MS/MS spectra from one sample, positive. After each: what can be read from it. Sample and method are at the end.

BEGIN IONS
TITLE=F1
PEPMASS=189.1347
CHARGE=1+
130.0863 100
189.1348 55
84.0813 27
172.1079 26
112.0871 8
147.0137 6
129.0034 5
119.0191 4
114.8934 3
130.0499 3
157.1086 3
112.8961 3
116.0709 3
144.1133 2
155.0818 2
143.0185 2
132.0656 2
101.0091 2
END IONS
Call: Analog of Arginine (N=C(N)NCCCC(N)C(=O)O); mass difference +14.0157, +CH2. 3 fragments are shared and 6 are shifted. Likely C7H16N4O2, observed as [M+H]+. Treat the relationship as a lead only. RT = 0.6 min.
Peak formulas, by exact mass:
189.1348: C7H17N4O2+ precursor
172.1079: C7H14N3O2+ (loss of NH3)
157.1086: C6H13N4O+ (loss of CH4O)
144.1133: C6H14N3O+ (loss of CH3NO)
130.0863: C6H12NO2+ (loss of CH5N3)
116.0709: C5H10NO2+ (loss of C2H7N3)
112.0871: C5H10N3+ (loss of C2H7NO2)
84.0813: C5H10N+

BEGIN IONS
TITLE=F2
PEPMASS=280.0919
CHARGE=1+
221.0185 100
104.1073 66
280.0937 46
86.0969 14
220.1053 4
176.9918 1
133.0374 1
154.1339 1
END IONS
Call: [M+Na]+ of C8H20NO6P: Glycero-3-phosphocholine, C[N+](C)(C)CCOP(=O)([O-])OCC(O)CO. RT = 0.6 min.
Possible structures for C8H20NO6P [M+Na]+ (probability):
0.98 Glycero-3-phosphocholine, C[N+](C)(C)CCOP(=O)([O-])OCC(O)CO
0.02 other
Peak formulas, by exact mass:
280.0937: C8H20NNaO6P+ precursor
221.0185: C5H11NaO6P+ (*CCOP(=O)([O-])OCC(O)CO)
104.1073: C5H14NO+ choline
86.0969: C5H12N+

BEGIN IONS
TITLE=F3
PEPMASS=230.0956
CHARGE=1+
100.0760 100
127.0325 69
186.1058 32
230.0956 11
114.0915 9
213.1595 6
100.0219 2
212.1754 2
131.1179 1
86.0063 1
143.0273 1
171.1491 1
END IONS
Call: The ion is C9H16N3O2S+. Class: Carboxylic acids and derivatives. RT = 0.7 min.
Peak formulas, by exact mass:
230.0956: C9H16N3O2S+ precursor
186.1058: C8H16N3S+ (loss of CO2)
127.0325: C5H7N2S+
114.0915: C6H12NO+
100.0760: C5H10NO+

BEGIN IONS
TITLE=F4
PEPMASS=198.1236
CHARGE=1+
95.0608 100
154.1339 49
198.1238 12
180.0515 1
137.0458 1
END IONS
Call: The ion is C9H16N3O2+. RT = 0.8 min.
Possible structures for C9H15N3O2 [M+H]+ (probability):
0.36 Hercynine, C[N+](C)(C)C(Cc1cnc[nH]1)C(=O)[O-]
0.03 CC(CC(=O)O)NCCc1c[nH]cn1
0.61 other
Peak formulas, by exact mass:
198.1238: C9H16N3O2+ precursor
154.1339: C8H16N3+ (loss of CO2)
95.0608: C5H7N2+

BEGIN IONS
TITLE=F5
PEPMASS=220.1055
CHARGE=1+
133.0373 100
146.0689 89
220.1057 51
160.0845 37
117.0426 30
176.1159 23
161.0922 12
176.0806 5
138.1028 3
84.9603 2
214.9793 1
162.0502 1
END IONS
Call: C9H15N3NaO2+; most likely C9H15N3O2 as [M+Na]+. No structure assigned. Class: Carboxylic acids and derivatives. RT = 0.8 min.
Possible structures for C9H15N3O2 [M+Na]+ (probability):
0.35 Hercynine, C[N+](C)(C)C(Cc1cnc[nH]1)C(=O)[O-]
0.10 2-[ethyl(methyl)amino]-3-(1H-imidazol-5-yl)propanoic acid, CCN(C)C(Cc1cnc[nH]1)C(=O)O
0.55 other
Peak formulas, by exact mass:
220.1057: C9H15N3NaO2+ precursor
176.1159: C8H15N3Na+ (loss of CO2)
160.0845: C7H11N3Na+ (loss of C2H4O2)
146.0689: C6H9N3Na+ (loss of C3H6O2)
133.0373: C5H6N2NaO+ (loss of C4H9NO)
117.0426: C5H6N2Na+

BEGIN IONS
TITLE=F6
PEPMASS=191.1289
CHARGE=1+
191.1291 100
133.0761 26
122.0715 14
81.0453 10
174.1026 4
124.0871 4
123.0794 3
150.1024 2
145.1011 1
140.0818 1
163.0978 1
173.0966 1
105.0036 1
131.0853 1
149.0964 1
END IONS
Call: The ion is C10H15N4+. RT = 0.9 min.
Peak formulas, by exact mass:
191.1291: C10H15N4+ precursor
174.1026: C10H12N3+ (loss of NH3)
150.1024: C8H12N3+ (loss of C2H3N)
133.0761: C8H9N2+ (loss of C2H6N2)
124.0871: C6H10N3+ (loss of C4H5N)
122.0715: C6H8N3+ (loss of C4H7N)
81.0453: C4H5N2+

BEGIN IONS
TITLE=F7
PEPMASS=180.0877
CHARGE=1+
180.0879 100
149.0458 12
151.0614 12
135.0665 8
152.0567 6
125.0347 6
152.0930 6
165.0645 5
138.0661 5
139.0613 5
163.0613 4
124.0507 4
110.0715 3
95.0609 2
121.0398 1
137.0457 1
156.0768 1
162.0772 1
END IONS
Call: The ion is C7H10N5O+. RT = 0.9 min.
Peak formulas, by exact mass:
180.0879: C7H10N5O+ precursor
165.0645: C6H7N5O+•
163.0613: C7H7N4O+ (loss of NH3)
162.0772: C7H8N5+ (loss of H2O)
152.0930: C6H10N5+ (loss of CO)
152.0567: C5H6N5O+ (loss of C2H4)
151.0614: C6H7N4O+ (loss of CH3N)
149.0458: C6H5N4O+ (loss of CH5N)
139.0613: C5H7N4O+ (loss of C2H3N)
138.0661: C6H8N3O+ (loss of CH2N2)
137.0457: C5H5N4O+ (loss of C2H5N)
135.0665: C6H7N4+ (loss of CH3NO)
124.0507: C5H6N3O+ (loss of C2H4N2)
121.0398: C6H5N2O+ (loss of CH5N3)
110.0715: C5H8N3+ (loss of C2H2N2O)
95.0609: C5H7N2+ (loss of C2H3N3O)

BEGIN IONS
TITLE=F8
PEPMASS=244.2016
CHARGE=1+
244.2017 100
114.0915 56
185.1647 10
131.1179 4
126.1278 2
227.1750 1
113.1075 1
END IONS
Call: The ion is C12H26N3O2+. Class: Carboxylic acids and derivatives. RT = 0.9 min.
Peak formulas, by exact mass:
244.2017: C12H26N3O2+ precursor
185.1647: C10H21N2O+ (loss of C2H5NO)
131.1179: C6H15N2O+
126.1278: C8H16N+
114.0915: C6H12NO+

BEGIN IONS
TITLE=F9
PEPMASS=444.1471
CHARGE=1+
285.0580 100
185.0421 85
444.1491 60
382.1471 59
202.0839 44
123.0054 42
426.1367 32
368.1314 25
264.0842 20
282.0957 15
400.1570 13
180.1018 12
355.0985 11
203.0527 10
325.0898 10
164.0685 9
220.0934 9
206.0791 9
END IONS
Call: Ion C17H27NNaO11+; neutral C17H27NO11, RDBE 5; structure open. RT = 0.9 min.
Peak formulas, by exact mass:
444.1491: C17H27NNaO11+ precursor
426.1367: C17H25NNaO10+ (loss of H2O)
400.1570: C16H27NNaO9+ (loss of CO2)
382.1471: C16H25NNaO8+ (loss of CH2O3)
368.1314: C15H23NNaO8+ (loss of C2H4O3)
325.0898: C13H18NaO8+
285.0580: C10H14NaO8+
282.0957: C11H17NNaO6+
264.0842: C11H15NNaO5+
206.0791: C9H13NNaO3+
203.0527: C6H12NaO6+
202.0839: C10H13NNaO2+
185.0421: C6H10NaO5+
180.1018: C10H14NO2+
164.0685: C7H11NNaO2+
123.0054: C4H4NaO3+

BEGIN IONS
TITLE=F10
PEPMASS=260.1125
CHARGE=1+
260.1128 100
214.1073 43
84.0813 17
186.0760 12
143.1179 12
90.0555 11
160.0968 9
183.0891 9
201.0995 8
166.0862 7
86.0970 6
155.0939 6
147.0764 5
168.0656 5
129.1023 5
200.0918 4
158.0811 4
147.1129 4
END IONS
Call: The ion is C11H18NO6+. Class: Carboxylic acids and derivatives. RT = 0.9 min.
Peak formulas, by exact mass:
260.1128: C11H18NO6+ precursor
214.1073: C10H16NO4+ (loss of CH2O2)
200.0918: C9H14NO4+ (loss of C2H4O2)
186.0760: C8H12NO4+ (loss of C3H6O2)
183.0891: C9H13NO3+•
168.0656: C8H10NO3+ (loss of C3H8O3)
166.0862: C9H12NO2+ (loss of C2H6O4)
160.0968: C7H14NO3+
158.0811: C7H12NO3+
90.0555: C3H8NO2+
86.0970: C5H12N+
84.0813: C5H10N+

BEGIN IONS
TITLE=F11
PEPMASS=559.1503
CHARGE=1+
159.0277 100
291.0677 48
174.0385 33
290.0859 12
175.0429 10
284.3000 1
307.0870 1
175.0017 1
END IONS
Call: The ion is C20H24N8NaO10+. Class: Purine nucleosides. RT = 1.0 min.
Possible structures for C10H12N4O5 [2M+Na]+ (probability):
0.30 Inosine, O=c1nc[nH]c2c1ncn2C1OC(CO)C(O)C1O
0.70 other
Peak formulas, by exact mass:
174.0385: C5H5N5NaO+
159.0277: C5H4N4NaO+

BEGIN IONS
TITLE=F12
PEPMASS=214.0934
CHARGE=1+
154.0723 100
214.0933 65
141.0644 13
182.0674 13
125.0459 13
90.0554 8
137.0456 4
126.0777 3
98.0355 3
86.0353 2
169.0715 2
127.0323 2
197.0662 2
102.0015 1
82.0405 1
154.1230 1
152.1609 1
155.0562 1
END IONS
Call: C7H12N5O3+; most likely C7H11N5O3 as [M+H]+. No structure assigned. RT = 1.1 min.
Possible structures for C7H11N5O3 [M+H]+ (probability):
0.18 COC(=O)CNc1nc(N)[nH]c(=O)c1N (in silico)
0.82 other
Peak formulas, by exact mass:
214.0933: C7H12N5O3+ precursor
182.0674: C6H8N5O2+ (loss of CH4O)
154.0723: C5H8N5O+ (loss of C2H4O2)
125.0459: C4H5N4O+ (loss of C3H7NO2)
90.0554: C3H8NO2+

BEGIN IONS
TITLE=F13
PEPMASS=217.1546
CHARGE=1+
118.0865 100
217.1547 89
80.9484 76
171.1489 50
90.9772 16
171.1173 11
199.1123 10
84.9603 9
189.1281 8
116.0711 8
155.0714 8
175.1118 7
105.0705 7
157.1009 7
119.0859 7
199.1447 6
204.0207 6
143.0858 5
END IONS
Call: C10H21N2O3+; most likely C10H20N2O3 as [M+H]+. No structure assigned. Class: Carboxylic acids and derivatives. RT = 1.3 min.
Peak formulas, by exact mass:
217.1547: C10H21N2O3+ precursor
199.1447: C10H19N2O2+ (loss of H2O)
171.1489: C9H19N2O+ (loss of CH2O2)
119.0859: C9H11+ (loss of CH10N2O3)
118.0865: C5H12NO2+ (loss of C5H9NO)
116.0711: C5H10NO2+
105.0705: C8H9+

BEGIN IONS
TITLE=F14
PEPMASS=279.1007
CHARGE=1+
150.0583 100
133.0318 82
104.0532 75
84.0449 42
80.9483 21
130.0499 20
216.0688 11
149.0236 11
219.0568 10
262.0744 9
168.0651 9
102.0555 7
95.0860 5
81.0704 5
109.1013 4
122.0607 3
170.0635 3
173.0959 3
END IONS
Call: Tentative: gamma-Glutamylmethionine (C10H18N2O5S, [M+H]+), CSCCC(NC(=O)CCC(N)C(=O)O)C(=O)O, or a close isomer. Class: Organic acids and derivatives / Carboxylic acids and derivatives. RT = 1.5 min.
Peak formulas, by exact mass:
262.0744: C10H16NO5S+ (loss of NH3)
216.0688: C9H14NO3S+ (loss of CH5NO2)
170.0635: C8H12NOS+
168.0651: C8H10NO3+
150.0583: C5H12NO2S+
133.0318: C5H9O2S+
130.0499: C5H8NO3+
122.0607: C7H8NO+
104.0532: C4H10NS+
102.0555: C4H8NO2+
84.0449: C4H6NO+

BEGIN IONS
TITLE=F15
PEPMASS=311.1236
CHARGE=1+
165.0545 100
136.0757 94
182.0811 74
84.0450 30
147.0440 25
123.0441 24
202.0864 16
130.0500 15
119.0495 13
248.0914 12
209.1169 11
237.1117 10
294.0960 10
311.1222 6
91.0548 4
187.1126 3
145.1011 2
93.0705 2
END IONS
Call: [M+H]+, C14H18N2O6, C(CC(N)C(=O)O)C(=O)NC(Cc1ccc(O)cc1)C(=O)O, Glutamyltyrosine [level 2] Regioisomers cannot be ruled out by MS2. RT = 1.7 min.
Peak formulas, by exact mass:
311.1222: C14H19N2O6+ precursor
248.0914: C13H14NO4+ (loss of CH5NO2)
202.0864: C12H12NO2+
182.0811: C9H12NO3+ (*NC(Cc1ccc(O)cc1)C(=O)O)
165.0545: C9H9O3+ (*C(Cc1ccc(O)cc1)C(=O)O)
147.0440: C9H7O2+
136.0757: C8H10NO+ tyrosine immonium
130.0500: C5H8NO3+ (*C(=O)CCC(N)C(=O)O)
123.0441: C7H7O2+
119.0495: C8H7O+
84.0450: C4H6NO+

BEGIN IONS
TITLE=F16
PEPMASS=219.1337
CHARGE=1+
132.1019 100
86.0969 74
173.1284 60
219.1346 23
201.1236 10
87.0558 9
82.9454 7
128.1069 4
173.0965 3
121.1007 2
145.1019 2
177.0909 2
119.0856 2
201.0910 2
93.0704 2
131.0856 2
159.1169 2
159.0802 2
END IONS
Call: C9H18N2O4, [M+H]+: Serylleucine or an isomer (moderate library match). O=C(NC(CC(C)C)C(=O)O)C(N)CO. RT = 1.7 min.
Peak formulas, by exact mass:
219.1346: C9H19N2O4+ precursor
201.1236: C9H17N2O3+ (loss of H2O)
173.1284: C8H17N2O2+ (loss of CH2O2)
132.1019: C6H14NO2+ (loss of C3H5NO2)
87.0558: C3H7N2O+
86.0969: C5H12N+

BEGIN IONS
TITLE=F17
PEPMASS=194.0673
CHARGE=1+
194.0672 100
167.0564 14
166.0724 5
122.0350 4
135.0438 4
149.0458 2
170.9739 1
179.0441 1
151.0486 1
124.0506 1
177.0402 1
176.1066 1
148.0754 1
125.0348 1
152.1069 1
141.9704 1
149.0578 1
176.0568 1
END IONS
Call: C7H8N5O2+; most likely C7H7N5O2 as [M+H]+. No structure assigned. Class: Pteridines and derivatives. RT = 1.8 min.
Possible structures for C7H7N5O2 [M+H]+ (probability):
0.30 6-(hydroxymethyl)-2-imino-1H-pteridin-4-ol, N=c1nc(O)c2nc(CO)cnc2[nH]1
0.08 2-amino-3-methyl-5H-pteridine-4,6-dione, Cn1c(N)nc2ncc(=O)[nH]c2c1=O
0.05 2-amino-7-methyl-3,5-dihydropteridine-4,6-dione, Cc1nc2[nH]c(=N)nc(O)c2[nH]c1=O
0.03 2-amino-3-methyl-8H-pteridine-4,7-dione, Cn1c(N)nc2[nH]c(=O)cnc2c1=O
0.54 other
Peak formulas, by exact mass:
194.0672: C7H8N5O2+ precursor
177.0402: C7H5N4O2+ (loss of NH3)
176.0568: C7H6N5O+ (loss of H2O)
167.0564: C6H7N4O2+ (loss of HCN)
166.0724: C6H8N5O+ (loss of CO)
149.0458: C6H5N4O+ (loss of CH3NO)
135.0438: C6H5N3O+•
125.0348: C5H5N2O2+ (loss of C2H3N3)
124.0506: C5H6N3O+ (loss of C2H2N2O)
122.0350: C5H4N3O+ (loss of C2H4N2O)

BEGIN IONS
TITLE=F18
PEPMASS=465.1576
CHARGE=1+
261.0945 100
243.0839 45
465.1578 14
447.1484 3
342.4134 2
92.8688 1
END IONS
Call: The ion is C17H30NaO13+. RT = 2.3 min.
Peak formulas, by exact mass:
465.1578: C17H30NaO13+ precursor
261.0945: C9H18NaO7+
243.0839: C9H16NaO6+

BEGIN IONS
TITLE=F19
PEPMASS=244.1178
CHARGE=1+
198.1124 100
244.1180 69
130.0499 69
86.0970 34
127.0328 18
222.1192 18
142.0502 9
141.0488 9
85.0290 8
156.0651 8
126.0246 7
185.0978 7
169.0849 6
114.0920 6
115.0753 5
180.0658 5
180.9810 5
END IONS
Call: The ion is C11H18NO5+. Class: Carboxylic acids and derivatives. RT = 2.5 min.
Peak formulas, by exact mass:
244.1180: C11H18NO5+ precursor
198.1124: C10H16NO3+ (loss of CH2O2)
180.0658: C9H10NO3+ (loss of C2H8O2)
156.0651: C7H10NO3+ (loss of C4H8O2)
142.0502: C6H8NO3+
130.0499: C5H8NO3+
115.0753: C6H11O2+
114.0920: C6H12NO+
86.0970: C5H12N+
85.0290: C4H5O2+

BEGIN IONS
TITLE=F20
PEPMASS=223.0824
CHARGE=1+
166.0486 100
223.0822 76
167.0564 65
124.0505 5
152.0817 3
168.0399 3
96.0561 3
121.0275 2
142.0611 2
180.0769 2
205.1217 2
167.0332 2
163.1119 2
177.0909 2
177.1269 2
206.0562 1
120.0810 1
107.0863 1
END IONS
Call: C9H11N4O3+; most likely C9H10N4O3 as [M+H]+. No structure assigned. Class: Pteridines and derivatives. RT = 2.7 min.
Possible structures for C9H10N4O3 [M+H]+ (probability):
0.14 CCC(=O)C1=NC2C(O)=NC(O)=NC2=NC1 (in silico)
0.86 other
Peak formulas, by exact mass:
223.0822: C9H11N4O3+ precursor
167.0564: C6H7N4O2+ (loss of C3H4O)
166.0486: C6H6N4O2+•
124.0505: C5H6N3O+ (loss of C4H5NO2)

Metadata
Source given for the study: environmental samples
MS platform: Q Exactive
Study design: Coastal seawater samples from Algoa Bay, South Africa, collected in 2019, were extracted and profiled by untargeted LC-MS/MS to characterise dissolved organic matter. Runs include DOM samples, Green and Salty sample groups, blanks and pooled QCs.
Preparation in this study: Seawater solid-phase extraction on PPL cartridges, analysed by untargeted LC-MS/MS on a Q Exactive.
Material: coastal sea water DOM
Extract: PPL solid-phase extraction
Title: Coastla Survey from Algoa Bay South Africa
